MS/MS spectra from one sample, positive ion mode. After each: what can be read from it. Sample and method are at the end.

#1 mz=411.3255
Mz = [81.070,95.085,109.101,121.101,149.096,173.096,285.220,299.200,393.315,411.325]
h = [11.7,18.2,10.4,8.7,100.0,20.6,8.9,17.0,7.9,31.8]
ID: Ion formula C28H43O2+; adduct and structure open. Confidence 0.99. tR 6.7 min.
Assigned peaks: m/z 81.070 C6H9+; m/z 95.085 C7H11+; m/z 109.101 C8H13+; m/z 121.101 C9H13+; m/z 149.096 C10H13O+; m/z 173.096 C12H13O+; m/z 285.220 C20H29O+; m/z 299.200 C20H27O2+; m/z 393.315 C28H41O+ (H2O lost); m/z 411.325 precursor

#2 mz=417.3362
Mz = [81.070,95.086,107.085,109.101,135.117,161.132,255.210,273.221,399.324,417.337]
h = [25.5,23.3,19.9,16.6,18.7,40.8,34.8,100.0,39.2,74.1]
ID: C27H44O3, [M+H]+: Tigogenin or an isomer (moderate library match). CC1CCC2(OC1)OC1CC3C4CCC5CC(O)CCC5(C)C4CCC3(C)C1C2C. tR 6.5 min.
Assigned peaks: m/z 81.070 C6H9+; m/z 95.086 C7H11+; m/z 107.085 C8H11+; m/z 109.101 C8H13+; m/z 135.117 C10H15+; m/z 161.132 C12H17+; m/z 255.210 C19H27+; m/z 273.221 C19H29O+; m/z 417.337 precursor

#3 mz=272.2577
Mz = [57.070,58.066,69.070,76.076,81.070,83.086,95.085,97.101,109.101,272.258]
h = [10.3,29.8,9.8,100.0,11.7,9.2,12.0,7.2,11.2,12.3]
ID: Likely formula C16H33NO2 ([M+H]+, ion C16H34NO2+). Confidence 0.95. tR 6.3 min.
Candidates for C16H33NO2 [M+H]+, with the chance of each: 0.52 N-(2-hydroxypropyl)tridecanamide, CCCCCCCCCCCCC(=O)NCC(C)O; 0.06 N-(3-hydroxypropyl)tridecanamide, CCCCCCCCCCCCC(=O)NCCCO; 0.42 none of these
Assigned peaks: m/z 57.070 C4H9+; m/z 58.066 C3H8N+; m/z 69.070 C5H9+; m/z 76.076 C3H10NO+; m/z 81.070 C6H9+; m/z 83.086 C6H11+; m/z 95.085 C7H11+; m/z 97.101 C7H13+; m/z 109.101 C8H13+; m/z 272.258 precursor

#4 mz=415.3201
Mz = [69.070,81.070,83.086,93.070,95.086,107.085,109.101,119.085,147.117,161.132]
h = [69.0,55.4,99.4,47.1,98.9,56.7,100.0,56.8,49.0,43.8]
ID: Ion formula C27H43O3+; adduct and structure open. Confidence 0.99. tR 6.8 min.
Assigned peaks: m/z 69.070 C5H9+; m/z 81.070 C6H9+; m/z 83.086 C6H11+; m/z 93.070 C7H9+; m/z 95.086 C7H11+; m/z 107.085 C8H11+; m/z 109.101 C8H13+; m/z 119.085 C9H11+; m/z 147.117 C11H15+; m/z 161.132 C12H17+

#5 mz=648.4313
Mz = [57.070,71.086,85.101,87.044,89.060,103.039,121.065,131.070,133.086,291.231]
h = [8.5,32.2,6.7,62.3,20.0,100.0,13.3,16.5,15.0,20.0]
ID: Likely formula C33H58O11 ([M+NH4]+, ion C33H62NO11+). Likely class: Phenol ethers. Confidence 0.98. tR 6.7 min.
Candidates for C33H58O11 [M+NH4]+, with the chance of each: 0.11 CCCCCCCCCc1ccc(OCCOCCOCCOCCOCCOCCOCCOCCOCC(=O)O)cc1 (in silico); 0.05 CCC(C)CCC(CC)c1ccc(OCCOCCOCCOCCOCCOCCOCCOCCOCC(=O)O)cc1; 0.84 none of these
Assigned peaks: m/z 57.070 C4H9+; m/z 71.086 C5H11+; m/z 85.101 C6H13+; m/z 87.044 C4H7O2+; m/z 89.060 C4H9O2+; m/z 103.039 C4H7O3+; m/z 121.065 C8H9O+; m/z 131.070 C6H11O3+; m/z 133.086 C6H13O3+; m/z 291.231 C19H31O2+

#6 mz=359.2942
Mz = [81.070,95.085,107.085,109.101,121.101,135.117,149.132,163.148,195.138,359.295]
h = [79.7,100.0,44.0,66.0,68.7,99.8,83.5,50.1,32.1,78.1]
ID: Ion formula C24H39O2+; adduct and structure open. Likely class: Steroids and steroid derivatives. Confidence 1.00. tR 6.7 min.
Assigned peaks: m/z 81.070 C6H9+; m/z 95.085 C7H11+; m/z 107.085 C8H11+; m/z 109.101 C8H13+; m/z 121.101 C9H13+; m/z 135.117 C10H15+; m/z 149.132 C11H17+; m/z 163.148 C12H19+; m/z 195.138 C12H19O2+; m/z 359.295 precursor

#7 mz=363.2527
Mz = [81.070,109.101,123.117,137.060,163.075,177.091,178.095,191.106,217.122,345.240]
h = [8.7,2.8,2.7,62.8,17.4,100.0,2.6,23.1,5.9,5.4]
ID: Ion formula C22H35O4+; adduct and structure open. Confidence 1.00. tR 6.4 min.
Assigned peaks: m/z 81.070 C6H9+; m/z 137.060 C8H9O2+; m/z 163.075 C10H11O2+; m/z 177.091 C11H13O2+; m/z 191.106 C12H15O2+; m/z 217.122 C14H17O2+

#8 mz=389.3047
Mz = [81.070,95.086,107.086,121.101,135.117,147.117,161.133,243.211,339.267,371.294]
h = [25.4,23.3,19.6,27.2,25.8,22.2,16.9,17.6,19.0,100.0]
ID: Ion formula C25H41O3+; adduct and structure open. Likely class: Steroids and steroid derivatives. Confidence 1.00. tR 6.6 min.
Candidates for C25H42O4 [M+H-H2O]+, with the chance of each: 0.23 Methyl Deoxycholate, COC(=O)CCC(C)C1CCC2C3CCC4CC(O)CCC4(C)C3CC(O)C12C; 0.03 COC1CCC2(C)C(CCC3C2CC(O)C2(C)C(C(C)CCC(=O)O)CCC32)C1; 0.74 none of these
Assigned peaks: m/z 81.070 C6H9+; m/z 95.086 C7H11+; m/z 107.086 C8H11+; m/z 121.101 C9H13+; m/z 135.117 C10H15+; m/z 147.117 C11H15+; m/z 161.133 C12H17+; m/z 243.211 C18H27+; m/z 339.267 C24H35O+ (CH6O2 lost); m/z 371.294 C25H39O2+ (H2O lost)

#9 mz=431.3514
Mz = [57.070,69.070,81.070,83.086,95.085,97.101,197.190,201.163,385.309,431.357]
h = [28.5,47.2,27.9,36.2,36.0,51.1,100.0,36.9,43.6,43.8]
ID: Best ion formula, uncertain: C28H47O3+. Confidence 0.88. tR 6.3 min.
Assigned peaks: m/z 57.070 C4H9+; m/z 69.070 C5H9+; m/z 81.070 C6H9+; m/z 83.086 C6H11+; m/z 95.085 C7H11+; m/z 97.101 C7H13+; m/z 197.190 C13H25O+; m/z 201.163 C15H21+; m/z 385.309 C26H41O2+ (C2H6O lost)

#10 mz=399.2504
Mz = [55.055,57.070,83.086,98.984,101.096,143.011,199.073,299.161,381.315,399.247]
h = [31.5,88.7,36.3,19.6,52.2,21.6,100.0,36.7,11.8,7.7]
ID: Best structure, with high confidence: Tri(butoxyethyl)phosphate, CCCCOCCOP(=O)(OCCOCCCC)OCCOCCCC (C18H39O7P, [M+H]+). Likely class: Organic phosphoric acids and derivatives. Confidence 0.96. tR 6.4 min.
Candidates for C18H39O7P [M+H]+, with the chance of each: 0.96 Tri(butoxyethyl)phosphate, CCCCOCCOP(=O)(OCCOCCCC)OCCOCCCC; 0.04 none of these
Assigned peaks: m/z 55.055 C4H7+; m/z 57.070 C4H9+; m/z 83.086 C6H11+; m/z 98.984 H4O4P+; m/z 101.096 C6H13O+; m/z 143.011 C2H8O5P+; m/z 199.073 C6H16O5P+; m/z 299.161 C12H28O6P+; m/z 399.247 precursor

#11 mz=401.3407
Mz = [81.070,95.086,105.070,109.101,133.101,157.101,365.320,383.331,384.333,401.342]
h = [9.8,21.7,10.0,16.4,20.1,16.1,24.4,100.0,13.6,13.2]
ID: Ion formula C27H45O2+; adduct and structure open. Confidence 1.00. tR 6.8 min.
Assigned peaks: m/z 81.070 C6H9+; m/z 95.086 C7H11+; m/z 105.070 C8H9+; m/z 109.101 C8H13+; m/z 133.101 C10H13+; m/z 157.101 C12H13+; m/z 365.320 C27H41+ (2 H2O lost); m/z 383.331 C27H43O+ (H2O lost); m/z 401.342 precursor

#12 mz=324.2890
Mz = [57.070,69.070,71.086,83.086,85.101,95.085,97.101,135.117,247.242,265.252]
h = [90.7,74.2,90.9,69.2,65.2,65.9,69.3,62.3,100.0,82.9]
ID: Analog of FA 18:1 amide; mass difference +42.0106, +C2H2O. That gives C20H37NO2 ([M+H]+). Reads as an acetyl group added. Treat the relationship as a lead only. tR 6.9 min.
Assigned peaks: m/z 57.070 C4H9+; m/z 69.070 C5H9+; m/z 71.086 C5H11+; m/z 83.086 C6H11+; m/z 85.101 C6H13+; m/z 95.085 C7H11+; m/z 97.101 C7H13+; m/z 135.117 C10H15+; m/z 247.242 C18H31+ (C2H7NO2 lost); m/z 265.252 C18H33O+ (C2H5NO lost)

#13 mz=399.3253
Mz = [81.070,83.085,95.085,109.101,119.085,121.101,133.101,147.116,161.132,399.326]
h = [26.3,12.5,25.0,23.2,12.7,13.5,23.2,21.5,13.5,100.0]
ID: Ion formula C27H43O2+; adduct and structure open. Likely class: Steroids and steroid derivatives. Confidence 0.99. tR 6.9 min.
Assigned peaks: m/z 81.070 C6H9+; m/z 83.085 C6H11+; m/z 95.085 C7H11+; m/z 109.101 C8H13+; m/z 119.085 C9H11+; m/z 121.101 C9H13+; m/z 133.101 C10H13+; m/z 147.116 C11H15+; m/z 161.132 C12H17+; m/z 399.326 precursor

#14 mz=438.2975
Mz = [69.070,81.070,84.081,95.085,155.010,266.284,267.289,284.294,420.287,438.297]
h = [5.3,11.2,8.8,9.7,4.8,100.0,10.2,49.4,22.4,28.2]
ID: C21H44NO6P, [M+H]+: LPE O-16:1 or an isomer (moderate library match). Class: ether lysophosphatidylethanolamine. tR 6.3 min.
Assigned peaks: m/z 81.070 C6H9+; m/z 84.081 C5H10N+; m/z 95.085 C7H11+; m/z 155.010 C3H8O5P+; m/z 266.284 C18H36N+; m/z 284.294 C18H38NO+; m/z 420.287 C21H43NO5P+ (H2O lost); m/z 438.297 precursor

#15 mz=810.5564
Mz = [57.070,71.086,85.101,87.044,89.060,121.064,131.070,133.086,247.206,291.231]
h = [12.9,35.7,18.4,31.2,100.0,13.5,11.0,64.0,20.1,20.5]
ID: Likely formula C41H76O14 ([M+NH4]+, ion C41H80NO14+). Likely class: Phenol ethers. Confidence 0.94. tR 6.7 min.
Candidates for C41H76O14 [M+NH4]+, with the chance of each: 0.46 CCCCCCCCCc1ccc(OCCOCCOCCOCCOCCOCCOCCOCCOCCOCCOCCOCCOCCO)cc1; 0.07 CCCCCCC(C)(C)c1ccc(OCCOCCOCCOCCOCCOCCOCCOCCOCCOCCOCCOCCOCCO)cc1; 0.05 CCC(C)CCC(CC)c1ccc(OCCOCCOCCOCCOCCOCCOCCOCCOCCOCCOCCOCCOCCO)cc1; 0.04 CCCCCC(C)(CC)c1ccc(OCCOCCOCCOCCOCCOCCOCCOCCOCCOCCOCCOCCOCCO)cc1; 0.38 none of these
Assigned peaks: m/z 57.070 C4H9+; m/z 71.086 C5H11+; m/z 85.101 C6H13+; m/z 87.044 C4H7O2+; m/z 89.060 C4H9O2+; m/z 121.064 C8H9O+; m/z 131.070 C6H11O3+; m/z 133.086 C6H13O3+; m/z 247.206 C17H27O+; m/z 291.231 C19H31O2+

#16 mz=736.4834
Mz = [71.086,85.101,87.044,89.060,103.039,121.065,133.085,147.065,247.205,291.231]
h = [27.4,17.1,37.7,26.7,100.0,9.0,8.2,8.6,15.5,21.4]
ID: Likely formula C37H66O13 ([M+NH4]+, ion C37H70NO13+). Likely class: Phenol ethers. Confidence 0.99. tR 6.7 min.
Candidates for C37H66O13 [M+NH4]+, with the chance of each: 0.45 CCCCCCCCCc1ccc(OCCOCCOCCOCCOCCOCCOCCOCCOCCOCCOCC(=O)O)cc1; 0.07 CCC(C)CCC(CC)c1ccc(OCCOCCOCCOCCOCCOCCOCCOCCOCCOCCOCC(=O)O)cc1; 0.48 none of these
Assigned peaks: m/z 71.086 C5H11+; m/z 85.101 C6H13+; m/z 87.044 C4H7O2+; m/z 89.060 C4H9O2+; m/z 103.039 C4H7O3+; m/z 121.065 C8H9O+; m/z 133.085 C6H13O3+; m/z 147.065 C6H11O4+; m/z 247.205 C17H27O+; m/z 291.231 C19H31O2+

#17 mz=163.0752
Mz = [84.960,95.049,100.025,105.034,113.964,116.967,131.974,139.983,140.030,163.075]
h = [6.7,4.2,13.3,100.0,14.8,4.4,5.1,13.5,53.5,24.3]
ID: Ion formula C10H11O2+; adduct and structure open. Confidence 0.94. tR 6.4 min.
Candidates, with the chance of each: 0.05 3-hydroxypropyl benzoate, O=C(OCCCO)c1ccccc1 as [M+H-H2O]+; 0.05 Benzoylacetone, CC(=O)CC(=O)c1ccccc1 as [M+H]+; 0.04 Allyl benzoate, C=CCOC(=O)c1ccccc1 as [M+H]+; 0.86 none of these
Assigned peaks: m/z 95.049 C6H7O+ (C4H4O lost); m/z 105.034 C7H5O+ (C3H6O lost); m/z 163.075 precursor

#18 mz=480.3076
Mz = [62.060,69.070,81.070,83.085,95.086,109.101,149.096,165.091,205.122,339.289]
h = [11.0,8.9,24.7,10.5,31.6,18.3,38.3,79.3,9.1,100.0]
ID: Lipid: LPE 18:1 (C23H46NO7P, [M+H]+). tR 6.3 min.
Assigned peaks: m/z 62.060 C2H8NO+; m/z 69.070 C5H9+; m/z 81.070 C6H9+; m/z 83.085 C6H11+; m/z 95.086 C7H11+; m/z 109.101 C8H13+; m/z 149.096 C10H13O+; m/z 165.091 C10H13O2+; m/z 205.122 C13H17O2+; m/z 339.289 C21H39O3+

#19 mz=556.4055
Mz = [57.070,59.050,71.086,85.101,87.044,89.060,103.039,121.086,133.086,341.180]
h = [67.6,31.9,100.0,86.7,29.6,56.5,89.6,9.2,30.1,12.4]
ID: Likely formula C27H54O10 ([M+NH4]+, ion C27H58NO10+). Confidence 0.98. tR 6.5 min.
Assigned peaks: m/z 57.070 C4H9+; m/z 59.050 C3H7O+; m/z 71.086 C5H11+; m/z 85.101 C6H13+; m/z 87.044 C4H7O2+; m/z 89.060 C4H9O2+; m/z 103.039 C4H7O3+; m/z 121.086 C5H13O3+; m/z 133.086 C6H13O3+; m/z 341.180 C14H29O9+

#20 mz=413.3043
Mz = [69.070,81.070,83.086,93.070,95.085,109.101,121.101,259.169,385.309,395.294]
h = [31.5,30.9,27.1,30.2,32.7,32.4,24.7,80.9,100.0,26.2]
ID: Ion formula C27H41O3+; adduct and structure open. Confidence 0.99. tR 6.3 min.
Assigned peaks: m/z 69.070 C5H9+; m/z 81.070 C6H9+; m/z 83.086 C6H11+; m/z 93.070 C7H9+; m/z 95.085 C7H11+; m/z 109.101 C8H13+; m/z 121.101 C9H13+; m/z 259.169 C17H23O2+; m/z 385.309 C26H41O2+ (CO lost); m/z 395.294 C27H39O2+ (H2O lost)

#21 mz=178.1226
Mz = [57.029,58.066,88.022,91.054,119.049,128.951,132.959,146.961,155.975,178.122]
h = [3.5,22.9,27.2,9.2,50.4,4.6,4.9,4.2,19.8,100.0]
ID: Ion formula C11H16NO+; adduct and structure open. Confidence 1.00. tR 6.5 min.
Candidates for C11H16NO [M]+, with the chance of each: 0.23 trimethyl(phenacyl)azanium, C[N+](C)(C)CC(=O)c1ccccc1; 0.18 (3-formylphenyl)methyl-trimethylazanium, C[N+](C)(C)Cc1cccc(C=O)c1; 0.17 (2-formylphenyl)methyl-trimethylazanium, C[N+](C)(C)Cc1ccccc1C=O; 0.04 (4-formylphenyl)methyl-trimethylazanium, C[N+](C)(C)Cc1ccc(C=O)cc1; 0.38 none of these
Assigned peaks: m/z 58.066 C3H8N+; m/z 91.054 C7H7+ (C4H9NO lost); m/z 119.049 C8H7O+ (C3H9N lost); m/z 178.122 precursor

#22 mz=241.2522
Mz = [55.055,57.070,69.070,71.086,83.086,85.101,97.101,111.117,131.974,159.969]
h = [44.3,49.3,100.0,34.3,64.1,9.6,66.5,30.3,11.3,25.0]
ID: Ion formula C16H33O+; adduct and structure open. Confidence 1.00. tR 6.8 min.
Assigned peaks: m/z 55.055 C4H7+; m/z 57.070 C4H9+; m/z 69.070 C5H9+; m/z 71.086 C5H11+; m/z 83.086 C6H11+; m/z 85.101 C6H13+; m/z 97.101 C7H13+; m/z 111.117 C8H15+

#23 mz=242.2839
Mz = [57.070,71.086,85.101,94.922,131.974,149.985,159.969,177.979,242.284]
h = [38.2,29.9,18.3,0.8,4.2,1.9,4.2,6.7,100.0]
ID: Ion formula C16H36N+; adduct and structure open. Likely class: Organonitrogen compounds. Confidence 1.00. tR 6.2 min.
Assigned peaks: m/z 57.070 C4H9+; m/z 71.086 C5H11+; m/z 85.101 C6H13+; m/z 242.284 precursor

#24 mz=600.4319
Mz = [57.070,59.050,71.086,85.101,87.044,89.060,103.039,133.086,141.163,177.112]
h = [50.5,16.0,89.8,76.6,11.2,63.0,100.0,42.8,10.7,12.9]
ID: Likely formula C29H58O11 ([M+NH4]+, ion C29H62NO11+). Confidence 0.97. tR 6.5 min.
Candidates for C29H58O11 [M+NH4]+, with the chance of each: 0.19 CCCCCCCCCCCOCCOCCOCCOCCOCCOCCOCCOCCOCC(=O)O (in silico); 0.81 none of these
Assigned peaks: m/z 57.070 C4H9+; m/z 59.050 C3H7O+; m/z 71.086 C5H11+; m/z 85.101 C6H13+; m/z 87.044 C4H7O2+; m/z 89.060 C4H9O2+; m/z 103.039 C4H7O3+; m/z 133.086 C6H13O3+; m/z 141.163 C10H21+; m/z 177.112 C8H17O4+

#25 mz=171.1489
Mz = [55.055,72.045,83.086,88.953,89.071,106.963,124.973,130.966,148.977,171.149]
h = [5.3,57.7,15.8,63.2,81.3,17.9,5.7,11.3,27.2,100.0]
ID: Ion formula C9H19N2O+; adduct and structure open. Confidence 0.96. tR 6.4 min.
Candidates for C9H18N2O [M+H]+, with the chance of each: 0.37 3-Cyclohexyl-1,1-dimethylurea, CN(C)C(=O)NC1CCCCC1; 0.63 none of these
Assigned peaks: m/z 55.055 C4H7+; m/z 72.045 C3H6NO+ (C6H13N lost); m/z 83.086 C6H11+ (C3H8N2O lost); m/z 89.071 C3H9N2O+ (C6H10 lost); m/z 171.149 precursor

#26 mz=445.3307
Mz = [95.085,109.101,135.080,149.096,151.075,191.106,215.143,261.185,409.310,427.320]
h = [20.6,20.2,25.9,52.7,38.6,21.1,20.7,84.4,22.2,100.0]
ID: Ion formula C28H45O4+; adduct and structure open. Confidence 0.98. tR 6.5 min.
Assigned peaks: m/z 95.085 C7H11+; m/z 109.101 C8H13+; m/z 135.080 C9H11O+; m/z 149.096 C10H13O+; m/z 151.075 C9H11O2+; m/z 191.106 C12H15O2+; m/z 215.143 C15H19O+; m/z 261.185 C17H25O2+; m/z 409.310 C28H41O2+ (2 H2O lost); m/z 427.320 C28H43O3+ (H2O lost)

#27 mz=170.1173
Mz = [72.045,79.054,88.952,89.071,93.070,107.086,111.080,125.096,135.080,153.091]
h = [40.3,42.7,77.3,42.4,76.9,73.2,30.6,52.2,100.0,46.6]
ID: Ion formula C9H16NO2+; adduct and structure open. Confidence 0.99. tR 6.9 min.
Assigned peaks: m/z 72.045 C3H6NO+ (C6H10O lost); m/z 79.054 C6H7+ (C3H9NO2 lost); m/z 93.070 C7H9+ (C2H7NO2 lost); m/z 107.086 C8H11+ (CH5NO2 lost); m/z 111.080 C7H11O+ (C2H5NO lost); m/z 125.096 C8H13O+ (CH3NO lost); m/z 135.080 C9H11O+ (H2O + NH3 lost); m/z 153.091 C9H13O2+ (NH3 lost)

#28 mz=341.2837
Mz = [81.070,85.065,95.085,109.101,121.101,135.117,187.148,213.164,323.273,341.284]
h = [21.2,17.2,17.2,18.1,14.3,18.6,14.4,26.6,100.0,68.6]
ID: Ion formula C24H37O+; adduct and structure open. Likely class: Steroids and steroid derivatives. Confidence 1.00. tR 6.7 min.
Assigned peaks: m/z 81.070 C6H9+; m/z 85.065 C5H9O+; m/z 95.085 C7H11+; m/z 109.101 C8H13+; m/z 121.101 C9H13+; m/z 135.117 C10H15+; m/z 187.148 C14H19+; m/z 213.164 C16H21+; m/z 323.273 C24H35+ (H2O lost); m/z 341.284 precursor

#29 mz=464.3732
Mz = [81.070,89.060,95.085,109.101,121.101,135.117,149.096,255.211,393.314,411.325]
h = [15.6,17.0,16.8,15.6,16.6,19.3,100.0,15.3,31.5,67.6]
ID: Likely formula C28H46O4 ([M+NH4]+, ion C28H50NO4+). Likely class: Steroids and steroid derivatives. Confidence 0.95. tR 6.8 min.
Assigned peaks: m/z 81.070 C6H9+; m/z 95.085 C7H11+; m/z 109.101 C8H13+; m/z 121.101 C9H13+; m/z 135.117 C10H15+; m/z 149.096 C10H13O+; m/z 255.211 C19H27+; m/z 393.314 C28H41O+ (H9NO3 lost); m/z 411.325 C28H43O2+ (2 H2O + NH3 lost)

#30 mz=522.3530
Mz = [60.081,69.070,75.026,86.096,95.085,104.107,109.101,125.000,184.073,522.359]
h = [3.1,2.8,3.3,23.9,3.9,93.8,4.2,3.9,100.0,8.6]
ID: Level 3: LPC 18:1 | C26H52NO7P | [M+H]+. The chain is known only by its carbons and double bonds. tR 6.5 min.
Assigned peaks: m/z 86.096 C5H12N+; m/z 104.107 C5H14NO+; m/z 109.101 C8H13+; m/z 184.073 C5H15NO4P+; m/z 522.359 precursor

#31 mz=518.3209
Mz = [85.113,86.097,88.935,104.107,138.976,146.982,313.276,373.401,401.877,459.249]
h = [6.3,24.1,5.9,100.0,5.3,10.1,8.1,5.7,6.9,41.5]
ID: C24H50NO7P, seen as [M+Na]+: LPC 16:0. Branching and the place of the chain on the backbone are not determined. Compound class: lysophosphatidylcholine. tR 6.3 min.
Assigned peaks: m/z 86.097 C5H12N+; m/z 104.107 C5H14NO+; m/z 146.982 C2H5NaO4P+; m/z 459.249 C21H41NaO7P+ (C3H9N lost)

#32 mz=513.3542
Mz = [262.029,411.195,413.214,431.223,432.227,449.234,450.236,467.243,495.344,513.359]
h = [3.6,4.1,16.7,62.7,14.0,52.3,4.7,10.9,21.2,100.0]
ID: Unassigned. tR 6.7 min.

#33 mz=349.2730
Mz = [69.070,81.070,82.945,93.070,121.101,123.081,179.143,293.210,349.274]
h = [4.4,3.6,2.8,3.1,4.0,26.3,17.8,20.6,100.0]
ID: Ion formula C22H37O3+; adduct and structure open. Confidence 0.99. tR 6.9 min.
Assigned peaks: m/z 69.070 C5H9+; m/z 81.070 C6H9+; m/z 93.070 C7H9+; m/z 121.101 C9H13+; m/z 123.081 C8H11O+; m/z 179.143 C12H19O+; m/z 293.210 C18H29O3+ (C4H8 lost); m/z 349.274 precursor

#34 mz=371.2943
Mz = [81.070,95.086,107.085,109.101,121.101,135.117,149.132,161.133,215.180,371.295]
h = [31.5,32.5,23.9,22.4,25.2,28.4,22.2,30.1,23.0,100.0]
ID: Ion formula C25H39O2+; adduct and structure open. Likely class: Steroids and steroid derivatives. Confidence 1.00. tR 6.6 min.
Assigned peaks: m/z 81.070 C6H9+; m/z 95.086 C7H11+; m/z 107.085 C8H11+; m/z 109.101 C8H13+; m/z 121.101 C9H13+; m/z 135.117 C10H15+; m/z 149.132 C11H17+; m/z 161.133 C12H17+; m/z 215.180 C16H23+; m/z 371.295 precursor

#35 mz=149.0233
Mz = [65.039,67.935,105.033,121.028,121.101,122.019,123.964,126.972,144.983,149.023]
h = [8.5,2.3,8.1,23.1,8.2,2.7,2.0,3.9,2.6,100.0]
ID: Ion formula C8H5O3+; adduct and structure open. Confidence 1.00. tR 6.6 min.
Assigned peaks: m/z 65.039 C5H5+ (C3O3 lost); m/z 105.033 C7H5O+ (CO2 lost); m/z 121.028 C7H5O2+ (CO lost); m/z 149.023 precursor

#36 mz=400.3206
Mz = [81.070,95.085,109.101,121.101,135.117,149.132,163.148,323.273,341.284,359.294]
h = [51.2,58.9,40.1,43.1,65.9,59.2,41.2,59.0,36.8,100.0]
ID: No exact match. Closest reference: a known compound, CC(CCC(=O)O)C1CCC2C3CCC4CC(NCC(=O)O)CCC4(C)C3CCC12C ([M+H]+ 434.3265), shifted by -34.0055 (-H2O2). Formula C26H41NO2, [M+H]+. Suggests H2O2 fewer. The formula is firmer than the structure. tR 6.7 min.
Assigned peaks: m/z 81.070 C6H9+; m/z 95.085 C7H11+; m/z 109.101 C8H13+; m/z 121.101 C9H13+; m/z 135.117 C10H15+; m/z 149.132 C11H17+; m/z 163.148 C12H19+; m/z 323.273 C24H35+ (C2H7NO2 lost); m/z 341.284 C24H37O+ (C2H5NO lost); m/z 359.294 C24H39O2+ (C2H3N lost)

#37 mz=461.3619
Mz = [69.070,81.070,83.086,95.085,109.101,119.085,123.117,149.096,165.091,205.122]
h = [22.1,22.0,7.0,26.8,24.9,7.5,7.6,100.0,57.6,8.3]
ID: Best ion formula, uncertain: C29H49O4+. Confidence 0.82. tR 6.4 min.
Assigned peaks: m/z 69.070 C5H9+; m/z 81.070 C6H9+; m/z 83.086 C6H11+; m/z 95.085 C7H11+; m/z 109.101 C8H13+; m/z 119.085 C9H11+; m/z 123.117 C9H15+; m/z 149.096 C10H13O+; m/z 165.091 C10H13O2+; m/z 205.122 C13H17O2+

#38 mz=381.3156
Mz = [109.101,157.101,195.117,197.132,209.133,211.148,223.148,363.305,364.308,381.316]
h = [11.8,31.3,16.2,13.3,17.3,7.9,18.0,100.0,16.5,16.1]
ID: Ion formula C27H41O+; adduct and structure open. Confidence 0.99. tR 6.7 min.
Assigned peaks: m/z 109.101 C8H13+; m/z 157.101 C12H13+; m/z 195.117 C15H15+; m/z 197.132 C15H17+; m/z 209.133 C16H17+; m/z 211.148 C16H19+; m/z 223.148 C17H19+; m/z 363.305 C27H39+ (H2O lost); m/z 381.316 precursor

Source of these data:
Organism or sample type: Rattus norvegicus
Instrument: maXis
Material: feces
Method: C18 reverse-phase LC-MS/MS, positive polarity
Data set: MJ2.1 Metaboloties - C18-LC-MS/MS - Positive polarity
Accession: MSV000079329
